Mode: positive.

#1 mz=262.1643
very strong [above 50% of base peak]: 181.1221 [C11H17O2+ loss of CH7NO3] / 191.1064 [C12H15O2+ loss of H9NO3] / 227.1277 [C12H19O4+ loss of H2O + NH3]
strong [15-50%]: 111.0439 [C6H7O2+] / 163.1116 [C11H15O+ loss of CH9NO4] / 209.1170 [C12H17O3+ loss of 2 H2O + NH3]
medium [4-15%]: 67.0545 [C5H7+] / 83.0491 [C5H7O+] / 109.1011 [C8H13+] / 111.0803 [C7H11O+] / 121.1010 [C9H13+] / 135.1166 [C10H15+] / 145.1010 [C11H13+] / 147.1167 [C11H15+] / 149.0959 [C10H13O+] / 153.1272 [C10H17O+] / 173.0959 [C12H13O+ loss of H11NO4] / 192.1098 / 228.1310
weak [below 4%]: 113.0596 / 131.0853 / 182.1256
Assignment: Likely formula C12H20O5 ([M+NH4]+, ion C12H24NO5+). Estimated probability 0.99. RT 2.5 min.
Ranked candidates for C12H20O5 [M+NH4]+: 4-Oxododecanedioic acid, O=C(O)CCCCCCCC(=O)CCC(=O)O, p=0.30; 6-Oxododecanedioic acid, O=C(O)CCCCCC(=O)CCCCC(=O)O, p=0.04; something else, p=0.66

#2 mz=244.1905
very strong [above 50% of base peak]: 198.1852 [C12H24NO+ loss of CH2O2]
medium [4-15%]: 69.0715 / 130.1226 [C7H16NO+] / 180.1745 [C12H22N+ loss of CH2O2 + H2O] / 199.1884 / 244.1897 [C13H26NO3+ precursor]
weak [below 4%]: 70.0303 / 70.0667 / 81.0713 / 86.0978 / 95.0868 / 107.0868 / 121.1011 / 149.0960 / 163.1117 / 167.1064 / 181.1225 / 191.1067 / 209.1170 / 212.1760 / 226.1801 / 227.1284
Assignment: Likely formula C13H25NO3 ([M+H]+, ion C13H26NO3+). Estimated probability 0.95. RT 2.3 min.

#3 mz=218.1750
very strong [above 50% of base peak]: 140.1432 [C9H18N+ loss of C2H6O3] / 158.1539 [C9H20NO+ loss of C2H4O2] / 199.1521
strong [15-50%]: 67.0546 [C5H7+] / 70.0654 [C4H8N+] / 81.0700 [C6H9+] / 84.0443 [C4H6NO+] / 87.0441 [C4H7O2+] / 88.0393 [C3H6NO2+] / 88.0757 [C4H10NO+] / 95.0855 [C7H11+] / 106.0861 [C4H12NO2+] / 121.0285 / 123.1167 [C9H15+ loss of C2H9NO3] / 159.1168 / 171.1577 / 173.1324 / 185.1544 / 200.1664 / 200.2008 / 201.1274 / 218.1755 [C11H24NO3+ precursor]
Assignment: Composition C11H24NO3+; not identified further. Estimated probability 0.99. RT 2.4 min.

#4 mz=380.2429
very strong [above 50% of base peak]: 362.2326 [C21H32NO4+ loss of H2O]
strong [15-50%]: 344.2220 [C21H30NO3+ loss of 2 H2O] / 380.2434 [C21H34NO5+ precursor]
medium [4-15%]: 326.2110 [C21H28NO2+ loss of 3 H2O] / 363.2355
weak [below 4%]: 70.0654 / 221.1408 / 248.1280 / 316.2269 / 345.2254
Assignment: Composition C21H34NO5+; not identified further. Estimated probability 0.99. RT 2.5 min.

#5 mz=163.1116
very strong [above 50% of base peak]: 163.1117 [C11H15O+ precursor]
strong [15-50%]: 79.0544 [C6H7+ loss of C5H8O] / 93.0699 [C7H9+ loss of C4H6O] / 119.0855 [C9H11+ loss of C2H4O] / 135.1167 [C10H15+ loss of CO] / 145.1011 [C11H13+ loss of H2O]
medium [4-15%]: 55.0547 [C4H7+] / 56.9652 / 67.0545 [C5H7+ loss of C6H8O] / 81.0700 [C6H9+ loss of C5H6O] / 83.0856 [C6H11+ loss of C5H4O] / 91.0542 [C7H7+ loss of C4H8O] / 95.0491 [C6H7O+ loss of C5H8] / 105.0698 [C8H9+ loss of C3H6O] / 107.0491 [C7H7O+ loss of C4H8] / 107.0854 [C8H11+ loss of C3H4O] / 116.0305 / 117.0698 [C9H9+ loss of C2H6O] / 121.1011 [C9H13+ loss of C2H2O] / 131.0490 / 137.0540 / 139.9820
Assignment: Composition C11H15O+; not identified further. Estimated probability 1.00. RT 2.4 min.

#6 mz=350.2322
very strong [above 50% of base peak]: 350.2327 [C20H32NO4+ precursor]
strong [15-50%]: 332.2216 [C20H30NO3+ loss of H2O]
medium [4-15%]: 314.2106 [C20H28NO2+ loss of 2 H2O]
weak [below 4%]: 70.0654 [C4H8N+] / 105.0334 / 121.1010 / 184.1331 / 286.2157 [C19H28NO+ loss of CH2O2 + H2O] / 304.2261 [C19H30NO2+ loss of CH2O2] / 315.2142 / 333.2250
Assignment: Likely formula C20H31NO4 ([M+H]+, ion C20H32NO4+). Estimated probability 0.93. RT 2.5 min.
Ranked candidates for C20H31NO4 [M+H]+: CC12CC3(CCC4C(C)(C(=O)O)CCCC4(C)C3CC1O)CC(=O)N2, p=0.10; something else, p=0.90

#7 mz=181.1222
very strong [above 50% of base peak]: 81.0700 [C6H9+] / 121.1011 [C9H13+ loss of C2H4O2]
strong [15-50%]: 67.0545 [C5H7+] / 79.0544 [C6H7+] / 83.0492 [C5H7O+ loss of C6H10O] / 93.0698 [C7H9+ loss of C4H8O2] / 107.0855 [C8H11+ loss of C3H6O2] / 111.0804 [C7H11O+ loss of C4H6O] / 119.0855 [C9H11+ loss of C2H6O2] / 135.1167 [C10H15+ loss of CH2O2] / 145.1011 [C11H13+ loss of 2 H2O] / 163.1117 [C11H15O+ loss of H2O] / 181.1219 [C11H17O2+ precursor]
medium [4-15%]: 55.0183 [C3H3O+] / 69.0701 [C5H9+] / 91.0542 [C7H7+ loss of C4H10O2] / 95.0491 [C6H7O+ loss of C5H10O] / 95.0855 [C7H11+ loss of C4H6O2] / 97.0648 [C6H9O+ loss of C5H8O] / 117.0698 [C9H9+ loss of C2H8O2] / 135.0806 [C9H11O+ loss of C2H6O] / 153.1274 [C10H17O+ loss of CO]
Assignment: Likely formula C11H16O2 ([M+H]+, ion C11H17O2+). Estimated probability 0.82. RT 2.4 min.

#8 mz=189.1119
very strong [above 50% of base peak]: 97.1012 [C7H13+ loss of C2H4O4] / 125.0960 [C8H13O+ loss of CH2O2 + H2O]
strong [15-50%]: 55.0547 [C4H7+] / 83.0856 [C6H11+] / 107.0855 [C8H11+ loss of CH6O4] / 189.1121 [C9H17O4+ precursor]
medium [4-15%]: 67.0545 [C5H7+] / 69.0337 [C4H5O+] / 69.0702 [C5H9+] / 79.0543 [C6H7+] / 81.0699 [C6H9+] / 93.0698 [C7H9+ loss of C2H8O4] / 128.1433 / 135.0803 [C9H11O+ loss of 3 H2O] / 144.0446 / 153.0912 [C9H13O2+ loss of 2 H2O] / 171.1019 [C9H15O3+ loss of H2O]
weak [below 4%]: 55.0183 [C3H3O+] / 98.1045 / 126.0993 / 143.1065 [C8H15O2+ loss of CH2O2] / 144.0805
Assignment: Level 2: Azelaic acid | C9H16O4 | [M+H]+ | C(CCCCC(=O)O)CCC(=O)O. RT 2.4 min.

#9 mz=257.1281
very strong [above 50% of base peak]: 84.0808 [C5H10N+] / 257.1282 [C15H17N2O2+ precursor]
strong [15-50%]: 146.0600 [C9H8NO+]
weak [below 4%]: 67.0546 / 69.0701 / 71.0494 / 81.0699 / 85.0841 / 88.0393 / 89.0596 / 93.0699 / 95.0855 / 99.0440 / 105.0700 / 109.1014 / 119.0854 / 133.1009 / 161.1327 / 175.1481 / 196.1692 / 221.1534 / 240.1949
Assignment: Composition C15H17N2O2+; not identified further. Estimated probability 0.99. RT 2.5 min.

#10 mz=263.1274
very strong [above 50% of base peak]: 93.0698 [C7H9+] / 139.0753 [C8H11O2+] / 217.1224 [C14H17O2+ loss of CH2O2]
strong [15-50%]: 55.0183 [C3H3O+] / 79.0544 [C6H7+] / 81.0700 [C6H9+] / 83.0856 [C6H11+] / 91.0542 [C7H7+] / 95.0854 [C7H11+] / 107.0491 [C7H7O+] / 109.0648 [C7H9O+] / 111.0804 [C7H11O+] / 121.1011 [C9H13+] / 125.0597 [C7H9O2+] / 127.0752 [C7H11O2+] / 137.0597 [C8H9O2+] / 139.1115 [C9H15O+] / 149.0961 [C10H13O+] / 167.1066 [C10H15O2+ loss of C5H4O2] / 185.1171 / 245.1176 [C15H17O3+ loss of H2O] / 263.1270 [C15H19O4+ precursor]
Assignment: Composition C15H19O4+; not identified further. Estimated probability 1.00. RT 2.5 min.

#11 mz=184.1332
very strong [above 50% of base peak]: 121.1011 [C9H13+ loss of CH5NO2] / 138.1277 [C9H16N+ loss of CH2O2] / 139.1116 [C9H15O+ loss of CH3NO] / 184.1331 [C10H18NO2+ precursor]
strong [15-50%]: 69.0701 [C5H9+] / 79.0543 [C6H7+] / 81.0700 [C6H9+] / 93.0698 [C7H9+ loss of C3H9NO2] / 95.0854 [C7H11+ loss of C3H7NO2] / 97.0648 [C6H9O+ loss of C4H9NO] / 97.1011 [C7H13+ loss of C3H5NO2] / 100.0756 [C5H10NO+ loss of C5H8O] / 107.0855 [C8H11+ loss of C2H7NO2] / 149.0960 [C10H13O+ loss of H2O + NH3] / 156.1383 [C9H18NO+ loss of CO]
medium [4-15%]: 55.0547 [C4H7+] / 67.0545 [C5H7+] / 83.0493 [C5H7O+] / 84.9597 / 86.0600 [C4H8NO+ loss of C6H10O] / 111.1168 [C8H15+ loss of C2H3NO2] / 131.0853 [C10H11+ loss of 2 H2O + NH3]
Assignment: Composition C10H18NO2+; not identified further. Estimated probability 1.00. RT 2.2 min.

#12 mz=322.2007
very strong [above 50% of base peak]: 322.2012 [C18H28NO4+ precursor]
strong [15-50%]: 130.0499 [C5H8NO3+] / 222.1125 [C12H16NO3+] / 304.1900 [C18H26NO3+ loss of H2O]
medium [4-15%]: 69.0701 [C5H9+] / 81.0700 [C6H9+] / 84.0808 [C5H10N+] / 88.0393 [C3H6NO2+] / 95.0856 [C7H11+] / 162.0219 / 166.0722 / 176.1068 [C11H14NO+] / 189.1633 [C14H21+] / 225.1850 [C14H25O2+ loss of C4H3NO2] / 260.2006 [C17H26NO+ loss of CH2O3] / 276.1953 [C17H26NO2+ loss of CH2O2]
weak [below 4%]: 67.0545 [C5H7+] / 74.0062 / 119.0857 [C9H11+] / 249.1847 [C16H25O2+ loss of C2H3NO2] / 277.1929 / 286.1797 [C18H24NO2+ loss of 2 H2O]
Assignment: Composition C18H28NO4+; not identified further. Estimated probability 0.97. RT 2.4 min.

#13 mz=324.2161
very strong [above 50% of base peak]: 306.2055 [C18H28NO3+ loss of H2O] / 324.2166 [C18H30NO4+ precursor]
strong [15-50%]: 288.1951 [C18H26NO2+ loss of 2 H2O]
medium [4-15%]: 179.1303 / 264.1954 [C16H26NO2+ loss of C2H4O2] / 283.0847 / 307.2091
weak [below 4%]: 122.0599 / 136.0756 / 139.1115 / 169.0355 / 178.1224 / 192.1380 / 204.1383 / 206.1176 / 239.0953 / 257.1057 / 260.2004 / 262.2161 / 270.1854 / 289.2006 / 301.0950
Assignment: Likely formula C18H29NO4 ([M+H]+, ion C18H30NO4+). Estimated probability 0.97. RT 2.4 min.

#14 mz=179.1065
very strong [above 50% of base peak]: 73.0287 [C3H5O2+] / 91.0542 [C7H7+ loss of C4H8O2] / 133.1012 [C10H13+ loss of CH2O2] / 161.0962 [C11H13O+ loss of H2O] / 179.1066 [C11H15O2+ precursor]
strong [15-50%]: 67.0545 [C5H7+] / 95.0491 [C6H7O+ loss of C5H8O] / 105.0698 [C8H9+ loss of C3H6O2] / 117.0698 [C9H9+ loss of C2H6O2] / 119.0855 [C9H11+ loss of C2H4O2] / 143.0855 [C11H11+ loss of 2 H2O] / 147.0441 / 151.1119 [C10H15O+ loss of CO] / 161.0599
medium [4-15%]: 55.0183 [C3H3O+] / 56.9653 / 79.0544 [C6H7+] / 81.0700 [C6H9+ loss of C5H6O2] / 93.0698 [C7H9+ loss of C4H6O2] / 113.0596 [C6H9O2+ loss of C5H6] / 119.0492 [C8H7O+ loss of C3H8O] / 133.0649 [C9H9O+ loss of C2H6O]
Assignment: Composition C11H15O2+; not identified further. May be an in-source fragment. Estimated probability 0.99. RT 2.3 min.

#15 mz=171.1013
very strong [above 50% of base peak]: 55.0547 [C4H7+] / 83.0856 [C6H11+ loss of C3H4O3] / 97.1012 [C7H13+ loss of C2H2O3]
strong [15-50%]: 67.0545 [C5H7+] / 79.0543 [C6H7+ loss of C3H8O3] / 81.0700 [C6H9+ loss of C3H6O3] / 107.0854 [C8H11+ loss of CH2O2 + H2O] / 125.0960 [C8H13O+ loss of CH2O2]
medium [4-15%]: 55.0183 [C3H3O+] / 69.0337 [C4H5O+] / 69.0701 [C5H9+] / 83.0492 [C5H7O+ loss of C4H8O2] / 93.0698 [C7H9+ loss of C2H6O3] / 135.0802 [C9H11O+ loss of 2 H2O] / 155.1066
weak [below 4%]: 56.0581 / 59.0495 / 95.0854 / 98.1044 / 101.0961 / 109.1012 / 111.0804
Assignment: Composition C9H15O3+; not identified further. Likely class: Lactones. Estimated probability 1.00. RT 2.3 min.

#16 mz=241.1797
very strong [above 50% of base peak]: 71.0857 [C5H11+] / 81.0700 [C6H9+] / 93.0698 [C7H9+] / 95.0854 [C7H11+] / 99.0804 [C6H11O+] / 107.0854 [C8H11+] / 121.1011 [C9H13+] / 159.1168 [C12H15+ loss of C2H10O3] / 177.1637 [C13H21+ loss of CH2O2 + H2O] / 205.1586 [C14H21O+ loss of 2 H2O] / 223.1690 [C14H23O2+ loss of H2O]
strong [15-50%]: 55.0546 [C4H7+] / 67.0545 [C5H7+] / 79.0543 [C6H7+] / 109.1011 [C8H13+] / 119.0855 [C9H11+] / 121.0648 [C8H9O+] / 135.1167 [C10H15+] / 145.1011 [C11H13+ loss of C3H12O3] / 149.0962 / 187.1479 [C14H19+ loss of 3 H2O] / 205.1224
Assignment: Composition C14H25O3+; not identified further. Estimated probability 0.99. RT 2.5 min.

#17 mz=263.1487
very strong [above 50% of base peak]: 97.1011 [C7H13+] / 125.0960 [C8H13O+] / 189.1120 [C9H17O4+ loss of C3H6O2] / 227.1277 [C12H19O4+ loss of 2 H2O] / 245.1381 [C12H21O5+ loss of H2O]
strong [15-50%]: 55.0547 [C4H7+] / 83.0856 [C6H11+] / 107.0854 [C8H11+] / 171.1015 [C9H15O3+ loss of C3H8O3]
medium [4-15%]: 57.0339 [C3H5O+] / 67.0545 [C5H7+] / 69.0338 [C4H5O+] / 69.0701 [C5H9+] / 79.0544 [C6H7+] / 81.0700 [C6H9+] / 87.0441 [C4H7O2+] / 93.0698 [C7H9+] / 109.1010 [C8H13+] / 135.0803 [C9H11O+] / 143.1065 [C8H15O2+] / 153.0910 [C9H13O2+] / 228.1311
Assignment: [M+H]+ of C12H22O6. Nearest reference: MG 9:1;O2; the fit is partial. RT 2.2 min.

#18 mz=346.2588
very strong [above 50% of base peak]: 86.0965 [C5H12N+]
strong [15-50%]: 142.1227 [C8H16NO+] / 207.1379 / 225.1485 / 328.2477 [C18H34NO4+ loss of H2O]
medium [4-15%]: 67.0546 [C5H7+] / 70.0654 [C4H8N+] / 81.0700 [C6H9+] / 93.0699 [C7H9+] / 95.0491 [C6H7O+] / 95.0854 [C7H11+] / 99.0803 [C6H11O+] / 107.0855 [C8H11+] / 121.1011 [C9H13+] / 125.0962 [C8H13O+] / 149.0961 [C10H13O+] / 153.1274 [C10H17O+] / 158.1176 [C8H16NO2+] / 173.1285 / 243.1589 [C13H23O4+] / 270.2059 [C15H28NO3+ loss of C3H8O2] / 310.2368 [C18H32NO3+ loss of 2 H2O]
Assignment: Composition C18H36NO5+; not identified further. Estimated probability 0.97. RT 2.3 min.

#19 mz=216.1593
very strong [above 50% of base peak]: 198.1488 [C11H20NO2+ loss of H2O]
strong [15-50%]: 72.0446 [C3H6NO+] / 153.0910 [C9H13O2+ loss of C2H9NO] / 170.1539 [C10H20NO+ loss of CH2O2]
medium [4-15%]: 74.0238 [C2H4NO2+] / 100.0756 [C5H10NO+] / 107.0855 [C8H11+] / 125.0960 [C8H13O+ loss of C3H9NO2] / 135.0803 [C9H11O+ loss of C2H11NO2] / 199.1520 / 216.1599 [C11H22NO3+ precursor]
weak [below 4%]: 67.0546 / 69.0702 / 79.0543 / 81.0700 / 83.0856 / 109.1011 / 114.0914 / 127.1116 / 143.1433 / 180.1381 / 185.1544
Assignment: Likely formula C11H21NO3 ([M+H]+, ion C11H22NO3+). Estimated probability 0.98. RT 2.4 min.
Ranked candidates for C11H21NO3 [M+H]+: CN(C)C(=O)CCCCCCCC(=O)O (in silico), p=0.22; something else, p=0.78

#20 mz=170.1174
very strong [above 50% of base peak]: 83.0856 [C6H11+ loss of C3H5NO2] / 97.1012 [C7H13+ loss of C2H3NO2] / 107.0855 [C8H11+ loss of CH5NO2] / 125.0961 [C8H13O+ loss of CH3NO] / 170.1174 [C9H16NO2+ precursor]
strong [15-50%]: 55.0547 [C4H7+] / 67.0545 [C5H7+] / 79.0544 [C6H7+ loss of C3H9NO2] / 81.0700 [C6H9+ loss of C3H7NO2] / 93.0698 [C7H9+ loss of C2H7NO2] / 109.1011 / 124.1120 [C8H14N+ loss of CH2O2] / 135.0803 [C9H11O+ loss of H2O + NH3] / 142.1226 / 153.0909 [C9H13O2+ loss of NH3]
medium [4-15%]: 57.0703 / 69.0337 [C4H5O+] / 69.0701 [C5H9+] / 86.0601 / 100.1120 [C6H14N+ loss of C3H2O2] / 133.1011 / 152.1066 [C9H14NO+ loss of H2O]
Assignment: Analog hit: Azelaic acid | O=C(O)CCCCCCCC(=O)O | [M+H-H2O]+ | delta -0.9840 | +HN -O. (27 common, 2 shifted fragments) Ion formula C9H16NO2+. The scaffold is a hypothesis. RT 2.4 min.

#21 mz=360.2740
very strong [above 50% of base peak]: 86.0965 [C5H12N+] / 153.1274 [C10H17O+] / 158.1176 [C8H16NO2+] / 172.1332 [C9H18NO2+] / 187.1443 / 284.2215 [C16H30NO3+ loss of C3H8O2] / 328.2478 [C18H34NO4+ loss of CH4O] / 342.2641 [C19H36NO4+ loss of H2O]
strong [15-50%]: 60.0448 [C2H6NO+] / 70.0655 [C4H8N+] / 81.0699 [C6H9+] / 95.0855 [C7H11+] / 100.1119 [C6H14N+] / 130.0500 [C5H8NO3+] / 130.1227 [C7H16NO+] / 146.1174 [C7H16NO2+] / 154.1222 [C9H16NO+] / 225.1485 / 233.1168 / 252.1957 / 270.2060 [C15H28NO3+ loss of C4H10O2] / 342.2272
Assignment: Likely formula C19H37NO5 ([M+H]+, ion C19H38NO5+). Estimated probability 0.82. RT 2.3 min.

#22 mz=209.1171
very strong [above 50% of base peak]: 67.0545 [C5H7+] / 81.0336 [C5H5O+] / 81.0699 [C6H9+] / 107.0490 [C7H7O+] / 121.1010 [C9H13+ loss of C3H4O3]
strong [15-50%]: 55.0183 [C3H3O+] / 79.0543 [C6H7+] / 83.0492 [C5H7O+] / 91.0541 [C7H7+] / 93.0698 [C7H9+] / 95.0490 [C6H7O+] / 107.0854 [C8H11+] / 111.0439 [C6H7O2+ loss of C6H10O] / 117.0697 [C9H9+ loss of C3H8O3] / 131.0854 [C10H11+ loss of C2H6O3] / 135.1167 [C10H15+ loss of C2H2O3] / 145.0647 [C10H9O+ loss of C2H8O2] / 145.1011 [C11H13+ loss of CH2O2 + H2O] / 149.0960 [C10H13O+ loss of C2H4O2] / 155.0854 [C12H11+ loss of 3 H2O] / 163.1116 [C11H15O+ loss of CH2O2] / 173.0960 [C12H13O+ loss of 2 H2O]
Assignment: Composition C12H17O3+; not identified further. Estimated probability 1.00. RT 2.4 min.

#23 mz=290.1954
very strong [above 50% of base peak]: 69.0702 [C5H9+] / 81.0700 [C6H9+] / 93.0698 [C7H9+] / 109.1011 [C8H13+] / 151.1117 [C10H15O+] / 177.1273 [C12H17O+] / 237.1481 [C14H21O3+ loss of 2 H2O + NH3]
strong [15-50%]: 67.0545 [C5H7+] / 79.0544 [C6H7+] / 81.0337 [C5H5O+] / 91.0543 [C7H7+] / 95.0490 [C6H7O+] / 95.0856 [C7H11+] / 105.0698 [C8H9+] / 107.0854 [C8H11+] / 113.0232 [C5H5O3+] / 133.1012 [C10H13+] / 135.0803 [C9H11O+] / 139.0390 [C7H7O3+] / 191.1429 [C13H19O+ loss of CH9NO4] / 219.1377 [C14H19O2+ loss of H9NO3] / 273.1846
Assignment: Likely formula C14H24O5 ([M+NH4]+, ion C14H28NO5+). Estimated probability 0.98. RT 2.5 min.

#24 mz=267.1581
very strong [above 50% of base peak]: 73.0286 [C3H5O2+] / 89.0597 / 203.1423 [C14H19O+ loss of CH2O2 + H2O] / 249.1486 [C15H21O3+ loss of H2O]
strong [15-50%]: 81.0700 [C6H9+] / 93.0698 [C7H9+] / 95.0854 [C7H11+] / 107.0855 [C8H11+] / 119.0855 [C9H11+] / 121.1011 [C9H13+] / 133.0858 / 147.0804 [C10H11O+] / 161.1326 [C12H17+] / 185.1324 [C14H17+ loss of CH6O4] / 206.1540 / 231.1384 [C15H19O2+ loss of 2 H2O] / 231.1483 / 234.1488 / 245.0468 / 249.1114 / 249.1963 / 250.1426
Assignment: Likely formula C15H22O4 ([M+H]+, ion C15H23O4+). Estimated probability 0.91. RT 2.5 min.

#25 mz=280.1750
very strong [above 50% of base peak]: 125.0960 [C8H13O+] / 189.1120 [C9H17O4+ loss of C3H9NO2] / 227.1278 [C12H19O4+ loss of 2 H2O + NH3] / 245.1380 [C12H21O5+ loss of H2O + NH3]
strong [15-50%]: 97.1011 [C7H13+]
medium [4-15%]: 55.0546 [C4H7+] / 67.0545 [C5H7+] / 83.0856 [C6H11+] / 100.0756 / 107.0854 [C8H11+] / 135.0802 [C9H11O+] / 143.1067 [C8H15O2+] / 153.0909 [C9H13O2+] / 171.1015 [C9H15O3+] / 228.1312 / 246.1412 / 262.1793
weak [below 4%]: 69.0337 / 79.0543 / 81.0698 / 93.0698 / 190.1149
Assignment: Likely formula C12H22O6 ([M+NH4]+, ion C12H26NO6+). Estimated probability 1.00. RT 2.2 min.

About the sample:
Source given for the study: environmental samples
Instrument: Q Exactive
Preparation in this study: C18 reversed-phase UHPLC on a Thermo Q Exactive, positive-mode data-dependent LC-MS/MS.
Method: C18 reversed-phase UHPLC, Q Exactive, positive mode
Project: EMP 500 Metabolomics
